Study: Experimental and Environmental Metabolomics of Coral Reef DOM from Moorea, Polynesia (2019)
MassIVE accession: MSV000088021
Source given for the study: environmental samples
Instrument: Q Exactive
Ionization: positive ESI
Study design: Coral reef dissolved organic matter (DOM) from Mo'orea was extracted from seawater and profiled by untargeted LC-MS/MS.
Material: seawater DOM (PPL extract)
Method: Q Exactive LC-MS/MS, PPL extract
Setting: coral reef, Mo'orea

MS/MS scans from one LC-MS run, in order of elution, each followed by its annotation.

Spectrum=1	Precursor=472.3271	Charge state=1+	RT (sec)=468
1. 472.3275 : 1.000 [precursor]
2. 174.1490 : 0.831 [C9H20NO2+]
3. 156.1385 : 0.358 [C9H18NO+]
4. 98.0965 : 0.171 [C6H12N+]
5. 454.3158 : 0.084 [C25H44NO6+ (loss of H2O)]
6. 116.1071 : 0.053 [C6H14NO+]
7. 114.0915 : 0.045 [C6H12NO+]
8. 225.1122 : 0.040 [C12H17O4+]
9. 138.1278 : 0.028
10. 396.2746 : 0.027
11. 81.0701 : 0.023
12. 174.1849 : 0.022
13. 281.1757 : 0.019
14. 218.1760 : 0.018
//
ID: C25H46NO7+; most likely C25H45NO7 as [M+H]+. No structure assigned. (p = 0.85)

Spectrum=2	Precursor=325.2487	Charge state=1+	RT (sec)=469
1. 154.1227 : 1.000 [C9H16NO+]
2. 171.1493 : 0.688 [C9H19N2O+]
3. 109.1013 : 0.115 [C8H13+]
4. 325.2502 : 0.069 [precursor]
5. 169.0473 : 0.052
6. 119.0856 : 0.035
7. 137.0962 : 0.034
8. 95.0855 : 0.034
9. 93.0700 : 0.028
//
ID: C18H33N2O3+; most likely C18H32N2O3 as [M+H]+. No structure assigned. (p = 0.92)

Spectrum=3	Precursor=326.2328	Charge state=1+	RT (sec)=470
1. 154.1228 : 1.000 [C9H16NO+]
2. 172.1334 : 0.537 [C9H18NO2+]
3. 109.1013 : 0.137 [C8H13+]
4. 137.0962 : 0.037
5. 308.2206 : 0.032
6. 291.1599 : 0.032
7. 95.0856 : 0.030
8. 119.0856 : 0.029
9. 309.1702 : 0.026
10. 291.1964 : 0.023
11. 173.1178 : 0.022
12. 93.0700 : 0.021
13. 273.1855 : 0.021
//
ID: Composition C18H32NO4+; not identified further. (p = 1.00)
